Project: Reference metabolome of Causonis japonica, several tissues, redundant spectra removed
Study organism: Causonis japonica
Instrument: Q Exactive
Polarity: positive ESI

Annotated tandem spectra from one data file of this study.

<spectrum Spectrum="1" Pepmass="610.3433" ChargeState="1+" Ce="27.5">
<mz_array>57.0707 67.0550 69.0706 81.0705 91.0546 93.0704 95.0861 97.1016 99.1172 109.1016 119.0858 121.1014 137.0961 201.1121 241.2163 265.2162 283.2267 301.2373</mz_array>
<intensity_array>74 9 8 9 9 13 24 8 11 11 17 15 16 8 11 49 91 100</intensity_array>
<ion>"C4H9+" "C5H7+" "C5H9+" "C6H9+" "C7H7+" "C7H9+" "C7H11+" "C7H13+" "C7H15+" "C8H13+" "C9H11+" "C9H13+" "C9H13O+" "C10H17O4+" "C15H29O2+" "C17H29O2+" "C17H31O3+" "C17H33O4+"</ion>
</spectrum>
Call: C28H52NO13+; most likely C28H48O13 as [M+NH4]+. No structure assigned. Confidence 0.96.

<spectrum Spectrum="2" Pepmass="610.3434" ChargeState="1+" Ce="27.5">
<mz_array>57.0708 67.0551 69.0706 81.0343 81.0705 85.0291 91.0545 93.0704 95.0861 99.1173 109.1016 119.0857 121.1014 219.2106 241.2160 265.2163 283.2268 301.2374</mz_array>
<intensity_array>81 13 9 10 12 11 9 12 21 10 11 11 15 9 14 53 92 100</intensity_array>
<ion>"C4H9+" "C5H7+" "C5H9+" "C5H5O+" "C6H9+" "C4H5O2+" "C7H7+" "C7H9+" "C7H11+" "C7H15+" "C8H13+" "C9H11+" "C9H13+" "C16H27+" "C15H29O2+" "C17H29O2+" "C17H31O3+" "C17H33O4+"</ion>
</spectrum>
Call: C28H52NO13+; most likely C28H48O13 as [M+NH4]+. No structure assigned. Confidence 0.96.

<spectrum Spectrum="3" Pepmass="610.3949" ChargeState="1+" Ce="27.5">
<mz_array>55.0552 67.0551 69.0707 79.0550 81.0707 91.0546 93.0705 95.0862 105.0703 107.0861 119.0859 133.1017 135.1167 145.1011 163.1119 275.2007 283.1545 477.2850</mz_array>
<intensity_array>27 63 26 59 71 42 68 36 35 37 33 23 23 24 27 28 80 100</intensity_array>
<ion>"C4H7+" "C5H7+" "C5H9+" "C6H7+" "C6H9+" "C7H7+" "C7H9+" "C7H11+" "C8H9+" "C8H11+" "C9H11+" "C10H13+" "C10H15+" "C11H13+" "C11H15O+" "C18H27O2+" "C15H23O5+" "C27H41O7+"</ion>
</spectrum>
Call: C33H56NO9+; most likely C33H52O9 as [M+NH4]+. No structure assigned. Confidence 0.93.

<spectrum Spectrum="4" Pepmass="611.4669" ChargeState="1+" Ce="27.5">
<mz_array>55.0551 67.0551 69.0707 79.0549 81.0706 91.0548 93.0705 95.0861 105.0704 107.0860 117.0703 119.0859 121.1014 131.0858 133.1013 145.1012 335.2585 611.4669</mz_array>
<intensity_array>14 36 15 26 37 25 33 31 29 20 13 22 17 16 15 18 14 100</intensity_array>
<ion>"C4H7+" "C5H7+" "C5H9+" "C6H7+" "C6H9+" "C7H7+" "C7H9+" "C7H11+" "C8H9+" "C8H11+" "C9H9+" "C9H11+" "C9H13+" "C10H11+" "C10H13+" "C11H13+" "C21H35O3+" "C39H63O5+ (precursor)"</ion>
</spectrum>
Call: Composition C39H63O5+; not identified further. Confidence 0.99.

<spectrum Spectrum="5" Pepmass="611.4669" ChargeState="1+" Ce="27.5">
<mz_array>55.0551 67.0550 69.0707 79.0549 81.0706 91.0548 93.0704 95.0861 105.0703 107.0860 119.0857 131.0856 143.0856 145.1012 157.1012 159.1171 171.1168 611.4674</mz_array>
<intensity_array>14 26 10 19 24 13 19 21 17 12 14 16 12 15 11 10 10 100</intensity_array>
<ion>"C4H7+" "C5H7+" "C5H9+" "C6H7+" "C6H9+" "C7H7+" "C7H9+" "C7H11+" "C8H9+" "C8H11+" "C9H11+" "C10H11+" "C11H11+" "C11H13+" "C12H13+" "C12H15+" "C13H15+" "C39H63O5+ (precursor)"</ion>
</spectrum>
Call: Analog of DG 36:6; mass difference -2.0157, -H2. Likely C39H62O5, observed as [M+H]+. Likely change: two fewer hydrogens (one more ring or double bond). The link is tentative.

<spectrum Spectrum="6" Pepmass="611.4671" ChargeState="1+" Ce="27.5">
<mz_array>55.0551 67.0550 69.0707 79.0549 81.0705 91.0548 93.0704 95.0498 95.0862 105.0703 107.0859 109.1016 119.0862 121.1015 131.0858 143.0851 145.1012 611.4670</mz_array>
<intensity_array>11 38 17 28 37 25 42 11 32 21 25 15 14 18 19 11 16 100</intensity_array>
<ion>"C4H7+" "C5H7+" "C5H9+" "C6H7+" "C6H9+" "C7H7+" "C7H9+" "" "C7H11+" "C8H9+" "C8H11+" "C8H13+" "C9H11+" "C9H13+" "C10H11+" "C11H11+" "C11H13+" "C39H63O5+ (precursor)"</ion>
</spectrum>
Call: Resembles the [M+H]+ spectrum of DG 36:6 (m/z 613.4827); the precursor differs by -H2. Likely C39H62O5, observed as [M+H]+. Most simply two fewer hydrogens (one more ring or double bond), position undetermined. The link is tentative.

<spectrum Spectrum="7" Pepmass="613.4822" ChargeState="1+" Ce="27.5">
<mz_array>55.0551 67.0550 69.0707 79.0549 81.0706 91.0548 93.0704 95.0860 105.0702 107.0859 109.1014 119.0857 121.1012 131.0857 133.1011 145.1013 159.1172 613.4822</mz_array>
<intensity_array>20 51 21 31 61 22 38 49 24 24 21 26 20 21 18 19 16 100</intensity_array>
<ion>"C4H7+" "C5H7+" "C5H9+" "C6H7+" "C6H9+" "C7H7+" "C7H9+" "C7H11+" "C8H9+" "C8H11+" "C8H13+" "C9H11+" "C9H13+" "C10H11+" "C10H13+" "C11H13+" "C12H15+" "C39H65O5+ (precursor)"</ion>
</spectrum>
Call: C39H65O5+; most likely C39H64O5 as [M+H]+. No structure assigned. Likely class: Glycerolipids. Confidence 0.98.

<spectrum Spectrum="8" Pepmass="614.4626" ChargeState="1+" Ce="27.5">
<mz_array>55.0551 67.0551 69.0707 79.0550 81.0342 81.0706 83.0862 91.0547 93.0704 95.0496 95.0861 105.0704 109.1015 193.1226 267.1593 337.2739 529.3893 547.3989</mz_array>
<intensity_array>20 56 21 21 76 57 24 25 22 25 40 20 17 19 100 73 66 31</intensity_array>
<ion>"C4H7+" "C5H7+" "C5H9+" "C6H7+" "C5H5O+" "C6H9+" "C6H11+" "C7H7+" "C7H9+" "C6H7O+" "C7H11+" "C8H9+" "C8H13+" "C12H17O2+" "C15H23O4+" "C21H37O3+" "C33H53O5+ loss of CH11NO3" "C33H55O6+ loss of CH9NO2"</ion>
</spectrum>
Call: C34H64NO8+; most likely C34H60O8 as [M+NH4]+. No structure assigned. Confidence 0.98.

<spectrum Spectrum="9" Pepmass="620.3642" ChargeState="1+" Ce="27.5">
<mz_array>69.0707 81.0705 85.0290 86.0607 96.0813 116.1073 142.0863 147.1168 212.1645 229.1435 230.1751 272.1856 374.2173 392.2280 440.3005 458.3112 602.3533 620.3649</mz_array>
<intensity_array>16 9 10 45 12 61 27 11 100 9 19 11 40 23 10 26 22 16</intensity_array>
<ion>"C5H9+" "C6H9+" "C4H5O2+" "C4H8NO+" "C6H10N+" "C6H14NO+" "C7H12NO2+" "C11H15+" "C12H22NO2+" "C12H21O4+" "C12H24NO3+" "C14H26NO4+" "C18H32NO7+" "C18H34NO8+" "C24H42NO6+" "C24H44NO7+" "C30H52NO11+ loss of H2O" "C30H54NO12+ (precursor)"</ion>
</spectrum>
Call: Composition C30H54NO12+; not identified further. Confidence 0.95.

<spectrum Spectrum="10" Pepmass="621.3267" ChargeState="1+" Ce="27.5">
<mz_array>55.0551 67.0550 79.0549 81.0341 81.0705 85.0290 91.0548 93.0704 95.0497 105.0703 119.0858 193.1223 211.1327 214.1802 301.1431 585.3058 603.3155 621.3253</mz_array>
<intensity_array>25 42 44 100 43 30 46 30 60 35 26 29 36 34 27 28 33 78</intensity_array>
<ion>"C4H7+" "C5H7+" "C6H7+" "C5H5O+" "C6H9+" "C4H5O2+" "C7H7+" "C7H9+" "C6H7O+" "C8H9+" "C9H11+" "C12H17O2+" "C12H19O3+" "" "C18H21O4+" "C33H45O9+ loss of 2 H2O" "C33H47O10+ loss of H2O" "C33H49O11+ (precursor)"</ion>
</spectrum>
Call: Best ion formula, uncertain: C33H49O11+. Confidence 0.77.

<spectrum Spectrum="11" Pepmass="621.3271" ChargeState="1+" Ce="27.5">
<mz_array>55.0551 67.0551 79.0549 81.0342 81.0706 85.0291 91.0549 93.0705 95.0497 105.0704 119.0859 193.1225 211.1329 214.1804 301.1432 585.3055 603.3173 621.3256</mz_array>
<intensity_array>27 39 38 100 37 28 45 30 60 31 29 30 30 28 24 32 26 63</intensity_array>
<ion>"C4H7+" "C5H7+" "C6H7+" "C5H5O+" "C6H9+" "C4H5O2+" "C7H7+" "C7H9+" "C6H7O+" "C8H9+" "C9H11+" "C12H17O2+" "C12H19O3+" "" "C18H21O4+" "C33H45O9+ loss of 2 H2O" "C33H47O10+ loss of H2O" "C33H49O11+ (precursor)"</ion>
</spectrum>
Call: Best ion formula, uncertain: C33H49O11+. Confidence 0.77.

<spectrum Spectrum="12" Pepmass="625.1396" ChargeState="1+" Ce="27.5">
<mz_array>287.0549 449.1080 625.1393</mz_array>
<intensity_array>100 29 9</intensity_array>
<ion>"C15H11O6+" "C21H21O11+" "C27H29O17+ (precursor)"</ion>
</spectrum>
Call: C27H29O17+; most likely C27H28O17 as [M+H]+. No structure assigned. Confidence 0.81.
Ranked candidates for C27H28O17 [M+H]+: O=C(O)C1OC(OC2C(Oc3cc(O)c4c(=O)cc(-c5ccc(O)c(O)c5)oc4c3)OC(CO)C(O)C2O)C(O)C(O)C1O: 0.08; O=C(O)C1OC(OCC2OC(Oc3cc(O)c4c(=O)cc(-c5ccc(O)c(O)c5)oc4c3)C(O)C(O)C2O)C(O)C(O)C1O: 0.06; Kaempferol 3-glucuronide-7-glucoside, O=C(O)C1OC(Oc2c(-c3ccc(O)cc3)oc3cc(OC4OC(CO)C(O)C(O)C4O)cc(O)c3c2=O)C(O)C(O)C1O: 0.03; not listed: 0.83

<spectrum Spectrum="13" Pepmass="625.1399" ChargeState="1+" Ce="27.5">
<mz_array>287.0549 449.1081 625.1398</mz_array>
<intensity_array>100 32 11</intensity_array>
<ion>"C15H11O6+" "C21H21O11+" "C27H29O17+ (precursor)"</ion>
</spectrum>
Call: C27H29O17+; most likely C27H28O17 as [M+H]+. No structure assigned. Confidence 0.81.
Ranked candidates for C27H28O17 [M+H]+: O=C(O)C1OC(OC2C(Oc3cc(O)c4c(=O)cc(-c5ccc(O)c(O)c5)oc4c3)OC(CO)C(O)C2O)C(O)C(O)C1O: 0.08; O=C(O)C1OC(OCC2OC(Oc3cc(O)c4c(=O)cc(-c5ccc(O)c(O)c5)oc4c3)C(O)C(O)C2O)C(O)C(O)C1O: 0.06; Kaempferol 3-glucuronide-7-glucoside, O=C(O)C1OC(Oc2c(-c3ccc(O)cc3)oc3cc(OC4OC(CO)C(O)C(O)C4O)cc(O)c3c2=O)C(O)C(O)C1O: 0.03; not listed: 0.83

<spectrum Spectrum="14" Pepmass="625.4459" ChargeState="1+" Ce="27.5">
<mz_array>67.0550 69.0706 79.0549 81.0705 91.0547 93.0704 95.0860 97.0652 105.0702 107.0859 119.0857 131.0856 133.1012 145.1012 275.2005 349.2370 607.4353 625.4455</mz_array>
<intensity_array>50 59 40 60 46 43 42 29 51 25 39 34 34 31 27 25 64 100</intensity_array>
<ion>"C5H7+" "C5H9+" "C6H7+" "C6H9+" "C7H7+" "C7H9+" "C7H11+" "C6H9O+" "C8H9+" "C8H11+" "C9H11+" "C10H11+" "C10H13+" "C11H13+" "C18H27O2+" "C21H33O4+" "C39H59O5+ loss of H2O" "C39H61O6+ (precursor)"</ion>
</spectrum>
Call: Best ion formula, uncertain: C39H61O6+. Confidence 0.81.

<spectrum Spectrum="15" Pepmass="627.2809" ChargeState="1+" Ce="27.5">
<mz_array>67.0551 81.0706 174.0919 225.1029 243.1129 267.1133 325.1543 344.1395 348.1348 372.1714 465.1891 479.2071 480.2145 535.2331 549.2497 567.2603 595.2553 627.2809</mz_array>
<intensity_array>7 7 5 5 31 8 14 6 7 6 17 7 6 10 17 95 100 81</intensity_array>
<ion>"C5H7+" "C6H9+" "C11H12NO+" "C14H13N2O+" "C14H15N2O2+" "C16H15N2O2+" "C19H21N2O3+" "C21H18N3O2+" "C20H18N3O3+" "C23H22N3O2+" "C25H27N3O6+•" "" "C26H30N3O6+" "C29H33N3O7+•" "C33H33N4O4+ loss of C2H6O3" "C33H35N4O5+ loss of C2H4O2" "C34H35N4O6+ loss of CH4O" "C35H39N4O7+ (precursor)"</ion>
</spectrum>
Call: C35H39N4O7+; most likely C35H38N4O7 as [M+H]+. No structure assigned. Likely class: Tetrapyrroles and derivatives. Confidence 0.97.
Ranked candidates for C35H38N4O7 [M+H]+: C=CC1=C(C)C(=CC2=NC(=C3c4[nH]c(Cc5[nH]c(C=O)c(C)c5CC)c(C)c4C(=O)C3C(=O)OC)C(CCC(=O)O)C2C)NC1=O: 0.11; not listed: 0.89

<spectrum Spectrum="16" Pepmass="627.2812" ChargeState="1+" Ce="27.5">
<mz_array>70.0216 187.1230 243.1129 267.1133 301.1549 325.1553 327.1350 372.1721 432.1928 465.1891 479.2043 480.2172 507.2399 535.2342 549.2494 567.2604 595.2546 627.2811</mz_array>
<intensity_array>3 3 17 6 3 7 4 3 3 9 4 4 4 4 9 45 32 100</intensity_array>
<ion>"" "C12H15N2+" "C14H15N2O2+" "C16H15N2O2+" "C17H21N2O3+" "C19H21N2O3+" "C18H19N2O4+" "C23H22N3O2+" "C25H26N3O4+" "C25H27N3O6+•" "" "C31H30NO4+" "" "C32H31N4O4+ loss of C3H8O3" "C33H33N4O4+ loss of C2H6O3" "C33H35N4O5+ loss of C2H4O2" "C34H35N4O6+ loss of CH4O" "C35H39N4O7+ (precursor)"</ion>
</spectrum>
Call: C35H39N4O7+; most likely C35H38N4O7 as [M+H]+. No structure assigned. Confidence 0.98.
Ranked candidates for C35H38N4O7 [M+H]+: C=CC1=C(C)C(=CC2=NC(=C3c4[nH]c(Cc5[nH]c(C=O)c(C)c5CC)c(C)c4C(=O)C3C(=O)OC)C(CCC(=O)O)C2C)NC1=O: 0.11; not listed: 0.89

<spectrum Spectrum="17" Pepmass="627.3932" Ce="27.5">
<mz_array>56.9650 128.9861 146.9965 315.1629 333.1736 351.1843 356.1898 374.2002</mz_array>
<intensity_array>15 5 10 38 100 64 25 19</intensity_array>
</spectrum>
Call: Unassigned.

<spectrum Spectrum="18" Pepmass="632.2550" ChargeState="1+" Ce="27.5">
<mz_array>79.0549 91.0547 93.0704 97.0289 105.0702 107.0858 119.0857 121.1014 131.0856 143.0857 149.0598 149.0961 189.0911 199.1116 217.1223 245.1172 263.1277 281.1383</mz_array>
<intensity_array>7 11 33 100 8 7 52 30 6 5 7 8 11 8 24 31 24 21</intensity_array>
<ion>"C6H7+" "C7H7+" "C7H9+" "C5H5O2+" "C8H9+" "C8H11+" "C9H11+" "C9H13+" "C10H11+" "C11H11+" "C9H9O2+" "C10H13O+" "C12H13O2+" "C14H15O+" "C14H17O2+" "C15H17O3+" "C15H19O4+" "C15H21O5+"</ion>
</spectrum>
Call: C28H42NO15+; most likely C28H38O15 as [M+NH4]+. No structure assigned. Confidence 0.94.

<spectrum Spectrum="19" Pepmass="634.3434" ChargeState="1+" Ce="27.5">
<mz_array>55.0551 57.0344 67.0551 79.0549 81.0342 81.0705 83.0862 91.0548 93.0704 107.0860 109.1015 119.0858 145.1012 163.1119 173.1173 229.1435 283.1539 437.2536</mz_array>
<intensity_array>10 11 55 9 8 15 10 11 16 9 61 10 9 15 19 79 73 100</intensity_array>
<ion>"C4H7+" "C3H5O+" "C5H7+" "C6H7+" "C5H5O+" "C6H9+" "C6H11+" "C7H7+" "C7H9+" "C8H11+" "C8H13+" "C9H11+" "C11H13+" "C11H15O+" "C9H17O3+" "C12H21O4+" "C15H23O5+" "C24H37O7+"</ion>
</spectrum>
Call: C30H52NO13+; most likely C30H48O13 as [M+NH4]+. No structure assigned. Confidence 0.99.

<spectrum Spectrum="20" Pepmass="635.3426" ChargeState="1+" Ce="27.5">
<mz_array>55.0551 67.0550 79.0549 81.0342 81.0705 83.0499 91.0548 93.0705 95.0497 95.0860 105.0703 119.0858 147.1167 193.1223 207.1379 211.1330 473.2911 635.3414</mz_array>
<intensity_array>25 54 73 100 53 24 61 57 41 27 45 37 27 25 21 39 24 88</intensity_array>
<ion>"C4H7+" "C5H7+" "C6H7+" "C5H5O+" "C6H9+" "C5H7O+" "C7H7+" "C7H9+" "C6H7O+" "C7H11+" "C8H9+" "C9H11+" "C11H15+" "C12H17O2+" "C13H19O2+" "" "" "C34H51O11+ (precursor)"</ion>
</spectrum>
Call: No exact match. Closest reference: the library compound, C=C1CCC2C(C)(COC3OC(COC(=O)CC(=O)O)C(O)C(O)C3O)CCCC2(C)C1CCC1=CCOC1=O ([M+H]+ 567.2800), shifted by +68.0626 (+C5H8). Ion C34H51O11+, neutral C34H50O11. The formula is firmer than the structure.

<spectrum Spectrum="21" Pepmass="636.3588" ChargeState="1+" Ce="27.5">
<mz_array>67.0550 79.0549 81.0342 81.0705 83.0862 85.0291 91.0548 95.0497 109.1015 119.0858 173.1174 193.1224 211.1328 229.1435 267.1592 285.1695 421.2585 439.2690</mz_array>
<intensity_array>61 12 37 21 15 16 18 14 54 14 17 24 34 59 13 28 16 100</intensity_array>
<ion>"C5H7+" "C6H7+" "C5H5O+" "C6H9+" "C6H11+" "C4H5O2+" "C7H7+" "C6H7O+" "C8H13+" "C9H11+" "C9H17O3+" "C12H17O2+" "C12H19O3+" "C12H21O4+" "C15H23O4+" "C15H25O5+" "" "C24H39O7+"</ion>
</spectrum>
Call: C30H54NO13+; most likely C30H50O13 as [M+NH4]+. No structure assigned. Confidence 0.99.

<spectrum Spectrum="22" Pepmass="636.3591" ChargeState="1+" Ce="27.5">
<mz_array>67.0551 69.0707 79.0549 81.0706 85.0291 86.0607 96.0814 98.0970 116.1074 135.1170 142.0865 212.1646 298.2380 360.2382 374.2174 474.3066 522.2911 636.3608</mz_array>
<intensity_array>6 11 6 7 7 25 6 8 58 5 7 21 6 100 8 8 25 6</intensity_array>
<ion>"C5H7+" "C5H9+" "C6H7+" "C6H9+" "C4H5O2+" "C4H8NO+" "C6H10N+" "C6H12N+" "C6H14NO+" "C10H15+" "C7H12NO2+" "C12H22NO2+" "C17H32NO3+" "C18H34NO6+" "C18H32NO7+" "C24H44NO8+" "C24H44NO11+" "C30H54NO13+ (precursor)"</ion>
</spectrum>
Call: Best ion formula, uncertain: C30H54NO13+. Confidence 0.63.

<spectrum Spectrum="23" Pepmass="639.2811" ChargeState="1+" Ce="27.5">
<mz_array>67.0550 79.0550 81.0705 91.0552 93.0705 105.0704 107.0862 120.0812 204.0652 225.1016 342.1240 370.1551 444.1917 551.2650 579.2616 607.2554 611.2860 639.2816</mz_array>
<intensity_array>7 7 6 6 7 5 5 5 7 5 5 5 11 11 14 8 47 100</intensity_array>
<ion>"C5H7+" "C6H7+" "C6H9+" "C7H7+" "C7H9+" "C8H9+" "C8H11+" "C8H10N+" "C11H10NO3+" "" "C21H16N3O2+" "C23H20N3O2+" "C26H26N3O4+" "C33H35N4O4+ loss of C3H4O3" "C34H35N4O5+ loss of C2H4O2" "C35H35N4O6+ loss of CH4O" "C35H39N4O6+ loss of CO" "C36H39N4O7+ (precursor)"</ion>
</spectrum>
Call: C36H39N4O7+; most likely C36H38N4O7 as [M+H]+. No structure assigned. Confidence 0.93.

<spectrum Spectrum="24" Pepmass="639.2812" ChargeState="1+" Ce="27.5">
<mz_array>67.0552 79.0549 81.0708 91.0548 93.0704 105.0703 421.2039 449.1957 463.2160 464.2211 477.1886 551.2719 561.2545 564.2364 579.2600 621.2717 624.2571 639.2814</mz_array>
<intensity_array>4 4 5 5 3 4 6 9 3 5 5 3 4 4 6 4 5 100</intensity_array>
<ion>"C5H7+" "C6H7+" "C6H9+" "C7H7+" "C7H9+" "C8H9+" "C27H25N4O+" "" "C31H29NO3+•" "" "" "" "" "C33H32N4O5+•" "C34H35N4O5+ loss of C2H4O2" "C36H37N4O6+ loss of H2O" "C35H36N4O7+•" "C36H39N4O7+ (precursor)"</ion>
</spectrum>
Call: C36H39N4O7+; most likely C36H38N4O7 as [M+H]+. No structure assigned. Likely class: Tetrapyrroles and derivatives. Confidence 0.95.

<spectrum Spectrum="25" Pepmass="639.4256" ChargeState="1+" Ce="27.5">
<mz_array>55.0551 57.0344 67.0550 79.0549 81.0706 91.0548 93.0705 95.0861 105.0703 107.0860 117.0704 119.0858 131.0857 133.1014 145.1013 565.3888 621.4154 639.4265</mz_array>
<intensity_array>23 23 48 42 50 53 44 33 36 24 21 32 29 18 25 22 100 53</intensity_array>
<ion>"C4H7+" "C3H5O+" "C5H7+" "C6H7+" "C6H9+" "C7H7+" "C7H9+" "C7H11+" "C8H9+" "C8H11+" "C9H9+" "C9H11+" "C10H11+" "C10H13+" "C11H13+" "C36H53O5+ loss of C3H6O2" "C39H57O6+ loss of H2O" "C39H59O7+ (precursor)"</ion>
</spectrum>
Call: C39H59O7+ fits the precursor and fragments; [M+H]+ of C39H58O7. Structure not assigned.

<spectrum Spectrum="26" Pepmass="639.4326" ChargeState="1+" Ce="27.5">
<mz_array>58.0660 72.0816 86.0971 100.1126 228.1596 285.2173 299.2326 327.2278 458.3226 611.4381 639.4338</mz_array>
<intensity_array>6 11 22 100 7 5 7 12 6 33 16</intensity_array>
<ion>"C3H8N+" "C4H10N+" "C5H12N+" "C6H14N+" "C12H22NO3+" "C15H29N2O3+" "C16H31N2O3+" "C17H31N2O4+" "C23H44N3O6+" "C32H59N4O7+ loss of CO" "C33H59N4O8+ (precursor)"</ion>
</spectrum>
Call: C33H59N4O8+; most likely C33H58N4O8 as [M+H]+. No structure assigned. Likely class: Peptidomimetics. Confidence 0.99.
Ranked candidates for C33H58N4O8 [M+H]+: Sporidesmolide-I, CC(C)CC1N=C(O)C(C(C)C)N=C(O)C(C(C)C)OC(=O)C(CC(C)C)N(C)C(=O)C(C(C)C)N=C(O)C(C(C)C)OC1=O: 0.30; CC(C)CC1NC(=O)C(C(C)C)NC(=O)CC(C)COC(=O)C(CC(C)C)N(C)C(=O)C(C(C)C)NC(=O)C(C(C)C)OC1=O: 0.15; not listed: 0.55

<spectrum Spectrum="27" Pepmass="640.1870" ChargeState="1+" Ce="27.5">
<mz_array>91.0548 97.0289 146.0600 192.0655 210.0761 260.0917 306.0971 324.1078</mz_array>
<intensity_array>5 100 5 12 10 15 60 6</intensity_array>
<ion>"C7H7+" "C5H5O2+" "" "C10H10NO3+" "C10H12NO4+" "C14H14NO4+" "C15H16NO6+" "C15H18NO7+"</ion>
</spectrum>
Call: Best ion formula, uncertain: C28H34NO16+. Confidence 0.70.

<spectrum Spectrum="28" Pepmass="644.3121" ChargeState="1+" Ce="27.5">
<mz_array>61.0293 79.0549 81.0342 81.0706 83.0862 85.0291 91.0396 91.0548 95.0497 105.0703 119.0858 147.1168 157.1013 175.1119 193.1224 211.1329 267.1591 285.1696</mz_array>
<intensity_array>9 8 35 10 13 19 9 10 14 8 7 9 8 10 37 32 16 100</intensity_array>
<ion>"C2H5O2+" "C6H7+" "C5H5O+" "C6H9+" "C6H11+" "C4H5O2+" "C3H7O3+" "C7H7+" "C6H7O+" "C8H9+" "C9H11+" "C11H15+" "C12H13+" "C12H15O+" "C12H17O2+" "C12H19O3+" "C15H23O4+" "C15H25O5+"</ion>
</spectrum>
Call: C27H50NO16+; most likely C27H46O16 as [M+NH4]+. No structure assigned. Confidence 0.99.

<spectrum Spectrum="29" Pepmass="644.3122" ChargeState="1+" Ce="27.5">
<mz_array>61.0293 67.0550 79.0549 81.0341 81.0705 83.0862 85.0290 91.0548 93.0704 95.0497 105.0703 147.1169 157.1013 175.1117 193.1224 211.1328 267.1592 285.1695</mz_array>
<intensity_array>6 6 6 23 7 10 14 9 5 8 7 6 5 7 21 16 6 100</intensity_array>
<ion>"C2H5O2+" "C5H7+" "C6H7+" "C5H5O+" "C6H9+" "C6H11+" "C4H5O2+" "C7H7+" "C7H9+" "C6H7O+" "C8H9+" "C11H15+" "C12H13+" "C12H15O+" "C12H17O2+" "C12H19O3+" "C15H23O4+" "C15H25O5+"</ion>
</spectrum>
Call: C27H50NO16+; most likely C27H46O16 as [M+NH4]+. No structure assigned. Confidence 0.99.
